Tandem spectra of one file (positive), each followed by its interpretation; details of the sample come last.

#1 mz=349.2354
dominant (> 50 %): 349.2354 [C19H34NaO4+ (precursor)] | trace (≤ 5 %): 239.1256 [C11H20NaO4+] 221.1152 [C11H18NaO3+] 95.0856 [C7H11+] 81.0701 [C6H9+] 93.0700 [C7H9+] 109.1014 [C8H13+] 69.0703 [C5H9+] 57.0704 [C4H9+] 89.0598
-> Composition C19H34NaO4+; not identified further. Another ion of the same compound would help confirm this. tR 5.3 min.

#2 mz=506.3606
dominant (> 50 %): 104.1071 [C5H14NO+] | major (20–50 %): 86.0966 [C5H12N+] 125.0000 [C2H6O4P+] 184.0735 [C5H15NO4P+] | minor (5–20 %): 195.0031 181.0262 [C5H10O5P+] 506.3608 [C26H53NO6P+ (precursor)] 60.0813 [C3H10N+] 313.2741 [C19H37O3+] 240.0999 [C8H19NO5P+]
-> C26H53NO6P+; most likely C26H52NO6P as [M+H]+. No structure assigned. tR 5.3 min.

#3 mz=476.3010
dominant (> 50 %): 165.0912 [C10H13O2+] 189.1276 [C13H17O+] 149.0963 [C10H13O+] | major (20–50 %): 109.1013 [C8H13+] 135.1171 [C10H15+] 143.1069 [C8H15O2+] 95.0856 [C7H11+] 107.0857 [C8H11+] 166.0945 | minor (5–20 %): 81.0701 [C6H9+]
-> Composition C27H42NO6+; not identified further. tR 5.4 min.

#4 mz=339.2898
dominant (> 50 %): 339.2897 [C21H39O3+ (precursor)] 81.0702 [C6H9+] 95.0857 [C7H11+] 83.0857 [C6H11+] 69.0703 [C5H9+] | major (20–50 %): 135.1169 [C10H15+] 121.1014 109.1014 [C8H13+] 67.0546 [C5H7+] 97.1014 [C7H13+]
-> Composition C21H39O3+; not identified further. tR 5.4 min.

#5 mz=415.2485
dominant (> 50 %): 167.0704 [C9H11O3+] 135.1169 [C10H15+] | major (20–50 %): 85.0285 [C4H5O2+] 95.0857 [C7H11+] 81.0701 [C6H9+] 119.0857 [C9H11+] 93.0700 [C7H9+] 109.1013 [C8H13+] 107.0856 [C8H11+] 207.1020 [C12H15O3+]
-> The ion is best explained as C25H35O5+. tR 5.4 min.

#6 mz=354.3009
dominant (> 50 %): 92.0707 [C3H10NO2+] 74.0604 [C3H8NO+] | major (20–50 %): 336.2903 [C21H38NO2+ (H2O lost)] 95.0856 [C7H11+] 81.0701 [C6H9+] 109.1014 [C8H13+] 69.0703 [C5H9+] 83.0858 [C6H11+] | minor (5–20 %): 67.0547 [C5H7+] 93.0700 [C7H9+]
-> Composition C21H40NO3+; not identified further. tR 5.4 min.

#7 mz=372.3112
dominant (> 50 %): 340.2853 [C20H38NO3+ (CH4O lost)] 283.2635 [C18H35O2+ (C3H7NO2 lost)] 62.0605 [C2H8NO+] | major (20–50 %): 163.0756 [C10H11O2+] 293.2114 109.1014 [C8H13+] 95.0857 [C7H11+] 81.0701 [C6H9+] 322.2745 [C20H36NO2+ (CH6O2 lost)] 97.1013 [C7H13+]
-> Composition C21H42NO4+; not identified further. tR 5.5 min.

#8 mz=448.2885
dominant (> 50 %): 151.0756 [C9H11O2+] 75.0266 [C3H7S+] | major (20–50 %): 191.1068 [C12H15O2+] 298.2202 [C17H32NOS+] 177.0912 [C11H13O2+] 137.0599 [C8H9O2+] 109.1013 [C8H13+] | minor (5–20 %): 92.0530 [C3H10NS+] 95.0857 [C7H11+] 205.1226 [C13H17O2+]
-> Composition C26H42NO3S+; not identified further. tR 5.5 min.

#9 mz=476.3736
dominant (> 50 %): 189.1276 [C13H17O+] 149.0963 [C10H13O+] | major (20–50 %): 165.0913 [C10H13O2+] 143.1069 [C8H15O2+] | minor (5–20 %): 109.1014 [C8H13+] 190.1309 203.1434 [C14H19O+] 81.0701 [C6H9+] 175.1120 [C12H15O+] 151.0755 [C9H11O2+]
-> Composition C29H50NO4+; not identified further. tR 5.5 min.

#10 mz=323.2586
dominant (> 50 %): 69.0703 [C5H9+] 95.0856 [C7H11+] 125.0599 [C7H9O2+] 81.0701 [C6H9+] 109.1014 [C8H13+] 123.1170 [C9H15+] 62.0605 83.0858 [C6H11+] 137.1328 [C10H17+] | major (20–50 %): 107.0857 [C8H11+]
-> Composition C20H35O3+; not identified further. tR 5.5 min.

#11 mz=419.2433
dominant (> 50 %): 197.0810 [C10H13O4+] | minor (5–20 %): 81.0701 [C6H9+] 95.0857 [C7H11+] 123.1169 [C9H15+] 198.0844 93.0701 [C7H9+] 109.1014 [C8H13+] 107.0857 [C8H11+] 237.1125 [C13H17O4+] 147.1171 [C11H15+]
-> Composition C24H35O6+; not identified further. tR 5.5 min.

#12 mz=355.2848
dominant (> 50 %): 81.0701 [C6H9+] 95.0857 [C7H11+] 355.2834 [C21H39O4+ (precursor)] 109.1013 [C8H13+] 69.0703 [C5H9+] 83.0858 [C6H11+] | major (20–50 %): 67.0546 [C5H7+] 121.1013 97.1013 [C7H13+] 57.0704 [C4H9+]
-> C21H39O4+; most likely C21H38O4 as [M+H]+. No structure assigned. tR 5.5 min.

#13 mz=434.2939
dominant (> 50 %): 179.0375 [C6H11O4S+] 196.0641 [C6H14NO4S+] | major (20–50 %): 120.0116 [C3H6NO2S+] 358.2415 [C19H36NO3S+ (C3H8O2 lost)] 122.0272 [C3H8NO2S+] 326.2693 [C19H36NO3+] 160.0429 [C6H10NO2S+] | minor (5–20 %): 273.2218 [C19H29O+] 95.0857 [C7H11+] 89.0057 [C3H5OS+]
-> C22H44NO5S+; most likely C22H43NO5S as [M+H]+. No structure assigned. tR 5.6 min.
Structure candidates for C22H43NO5S [M+H]+, most likely first: CCCCCCCCCCCCCCCC(=O)NC(CSCC(O)CO)C(=O)O, p=50%; CCCCCCCCCCCCCCCC(=O)NC(CSC(CO)CO)C(=O)O, p=9%; not listed, p=41%

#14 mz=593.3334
dominant (> 50 %): 301.1552 [C17H21N2O3+] 180.1021 [C10H14NO2+] | major (20–50 %): 302.1585 | minor (5–20 %): 181.1055 | trace (≤ 5 %): 104.1072 89.0598 273.1600 305.1867 304.1745 133.0861
-> Composition C33H45N4O6+; not identified further. Likely class: Tetrapyrroles and derivatives. tR 5.6 min.

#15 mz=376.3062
dominant (> 50 %): 277.2165 [C18H29O2+ (C2H13NO3 lost)] 309.2426 [C19H33O3+ (CH9NO2 lost)] | major (20–50 %): 121.1013 135.1169 [C10H15+] 278.2199 | minor (5–20 %): 203.1278 [C10H19O4+] 81.0701 [C6H9+] 151.0755 [C9H11O2+] 125.0963 [C8H13O+] 97.1013 [C7H13+]
-> C20H42NO5+; most likely C20H38O5 as [M+NH4]+. No structure assigned. tR 5.6 min.
Structure candidates for C20H38O5 [M+NH4]+, most likely first: 9,10-dimethoxy-13-hydroxy-11-octadecenoic acid, CCCCCC(O)C=CC(OC)C(CCCCCCCC(=O)O)OC, p=10%; 9,12-dimethoxy-13-hydroxy-10-octadecenoic acid, CCCCCC(O)C(C=CC(CCCCCCCC(=O)O)OC)OC, p=3%; not listed, p=87%

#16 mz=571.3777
dominant (> 50 %): 151.0755 [C9H11O2+] 126.0221 [C2H8NO3S+] | major (20–50 %): 191.1068 [C12H15O2+] | minor (5–20 %): 89.0599 189.1278 [C13H17O+] 175.1118 [C12H15O+] 109.1015 [C8H13+] 81.0701 [C6H9+] 152.0788 95.0856 [C7H11+]
-> C30H55N2O6S+; most likely C30H51NO6S as [M+NH4]+. No structure assigned. tR 5.6 min.
Structure candidates for C30H51NO6S [M+NH4]+, most likely first: Cc1c(O)cc2c(c1C)OC(C)(CCCC(C)CCCC(C)CCCC(C)C(=O)NCCS(=O)(=O)O)CC2 (in silico), p=15%; not listed, p=85%

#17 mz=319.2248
dominant (> 50 %): 319.2247 [C18H32NaO3+ (precursor)] | minor (5–20 %): 95.0857 [C7H11+] 71.0859 [C5H11+] 97.0648 [C6H9O+] 69.0703 [C5H9+] 123.0807 [C8H11O+] | trace (≤ 5 %): 81.0701 [C6H9+] 113.0595 [C6H9O2+] 57.0704 [C4H9+] 109.0650 [C7H9O+]
-> Composition C18H32NaO3+; not identified further. Another ion of the same compound would help confirm this. tR 5.7 min.

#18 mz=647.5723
dominant (> 50 %): 62.0606 [C2H8NO+] 346.2415 | major (20–50 %): 324.2901 [C20H38NO2+] 345.2380 | minor (5–20 %): 347.2445 325.2935 95.0857 [C7H11+] 81.0701 [C6H9+] | trace (≤ 5 %): 67.0547 [C5H7+] 89.0598
-> Composition C40H75N2O4+; not identified further. tR 5.8 min.

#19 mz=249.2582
dominant (> 50 %): 95.0857 [C7H11+] 81.0702 [C6H9+] 109.1014 [C8H13+] | major (20–50 %): 67.0547 [C5H7+] 97.1013 [C7H13+] 83.0858 [C6H11+] 69.0703 [C5H9+] | minor (5–20 %): 55.0548 [C4H7+] 123.1170 [C9H15+] 111.1171 [C8H15+]
-> Composition C18H33+; not identified further. tR 5.8 min.

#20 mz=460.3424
dominant (> 50 %): 151.0756 [C9H11O2+] | major (20–50 %): 191.1069 [C12H15O2+] | minor (5–20 %): 205.1227 [C13H17O2+] 165.0913 [C10H13O2+] 95.0857 [C7H11+] 152.0789 109.1013 [C8H13+] 81.0701 [C6H9+] 121.1013 123.1171 [C9H15+]
-> Composition C28H46NO4+; not identified further. tR 5.8 min.

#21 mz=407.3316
dominant (> 50 %): 149.0963 [C10H13O+] | major (20–50 %): 189.1277 [C13H17O+] 109.1014 [C8H13+] 95.0856 [C7H11+] | minor (5–20 %): 81.0702 [C6H9+] 149.1327 [C11H17+] 123.1170 [C9H15+] 175.1121 [C12H15O+] 135.1172 [C10H15+] 121.1014
-> Ion formula probably C29H43O+. Another ion of the same compound would help confirm this. tR 5.9 min.

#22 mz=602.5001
dominant (> 50 %): 279.2320 [C18H31O2+] 95.0857 [C7H11+] 81.0701 [C6H9+] 297.2426 [C18H33O3+] | major (20–50 %): 109.1014 [C8H13+] 121.1014 67.0546 [C5H7+] 123.1169 [C9H15+] 97.1013 [C7H13+] 161.1325 [C12H17+]
-> Composition C34H68NO7+; not identified further. tR 5.9 min.

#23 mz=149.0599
dominant (> 50 %): 149.0599 [C9H9O2+ (precursor)] 105.0337 [C7H5O+ (C2H4O lost)] | minor (5–20 %): 128.0194 123.9645 124.9678 100.0246 106.0371 | trace (≤ 5 %): 121.9663 64.9277 105.9539
-> Composition C9H9O2+; not identified further. May be an in-source fragment. tR 5.9 min.

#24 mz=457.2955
dominant (> 50 %): 167.0704 [C9H11O3+] 95.0856 [C7H11+] 81.0701 [C6H9+] | major (20–50 %): 109.1013 [C8H13+] 123.1169 [C9H15+] 135.1169 [C10H15+] 107.0856 [C8H11+] 121.1013 151.1119 [C10H15O+] 93.0700 [C7H9+]
-> Ion formula probably C28H41O5+. tR 5.9 min.

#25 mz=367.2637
dominant (> 50 %): 119.0857 [C9H11+] 88.1122 133.1013 [C10H13+] 86.0602 107.0857 [C8H11+] 161.0962 [C11H13O+] 93.0700 [C7H9+] 109.1013 [C8H13+] 95.0857 [C7H11+] 131.0857 [C10H11+]
-> Composition C25H35O2+; not identified further. Likely class: Prenol lipids. tR 5.9 min.
Structure candidates, most likely first: CC(C=O)=CC=CC=C(C)C=CC=C(C)C=CC1C(C)=CC(O)CC1(C)C as [M+H]+, p=19%; CC(C=O)=CC=CC=C(C)C=CC=C(C)C=CC1(O)C(C)(C)CCCC1(C)O as [M+H-H2O]+, p=8%; not listed, p=73%

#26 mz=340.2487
dominant (> 50 %): 123.0806 [C8H11O+] 95.0857 [C7H11+] 57.0704 [C4H9+] 71.0859 [C5H11+] 81.0702 [C6H9+] 177.0913 [C11H13O2+] 62.0606 | major (20–50 %): 83.0858 [C6H11+] 109.1013 [C8H13+] 69.0703 [C5H9+]
-> Composition C19H34NO4+; not identified further. tR 6.0 min.

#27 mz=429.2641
dominant (> 50 %): 167.0705 [C9H11O3+] 81.0701 [C6H9+] | major (20–50 %): 135.1170 [C10H15+] 141.0912 [C8H13O2+] 107.0856 [C8H11+] 121.1014 95.0856 [C7H11+] 109.0650 [C7H9O+] 177.1276 [C12H17O+] | minor (5–20 %): 93.0700 [C7H9+]
-> Formula only (level 4): ion C26H37O5+; adduct uncertain. tR 6.1 min.

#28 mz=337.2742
dominant (> 50 %): 337.2742 [C21H37O3+ (precursor)] 81.0702 [C6H9+] 95.0857 [C7H11+] 67.0547 [C5H7+] | major (20–50 %): 69.0703 [C5H9+] 109.1014 [C8H13+] 55.0548 [C4H7+] 83.0858 [C6H11+] 57.0341 [C3H5O+] 93.0700 [C7H9+]
-> Composition C21H37O3+; not identified further. tR 6.1 min.

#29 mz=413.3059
dominant (> 50 %): 413.3056 [C27H41O3+ (precursor)] | major (20–50 %): 277.2166 [C18H29O2+] 135.1170 [C10H15+] 95.0857 [C7H11+] 130.0501 109.1015 [C8H13+] 81.0701 [C6H9+] | minor (5–20 %): 121.1014 161.0965 [C11H13O+] 119.0856 [C9H11+]
-> Composition C27H41O3+; not identified further. Likely class: Steroids and steroid derivatives. tR 6.1 min.

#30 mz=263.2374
dominant (> 50 %): 109.1013 [C8H13+] 263.2372 [C18H31O+ (precursor)] 81.0701 [C6H9+] 95.0856 [C7H11+] 67.0547 [C5H7+] 229.1438 245.2266 [C18H29+ (H2O lost)] | major (20–50 %): 123.1171 [C9H15+] 121.1013 119.0857 [C9H11+]
-> Composition C18H31O+; not identified further. Likely class: Fatty Acyls. tR 6.1 min.

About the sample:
Source: Mus musculus
Acquired on: Q Exactive
Study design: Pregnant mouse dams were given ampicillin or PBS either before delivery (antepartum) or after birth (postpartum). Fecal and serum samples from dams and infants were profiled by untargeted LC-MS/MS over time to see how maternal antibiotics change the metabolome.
Method: C18 positive mode DDA Q Exactive
Material: feces
Dataset: Maternal Infant Mouse Antibiotics
MassIVE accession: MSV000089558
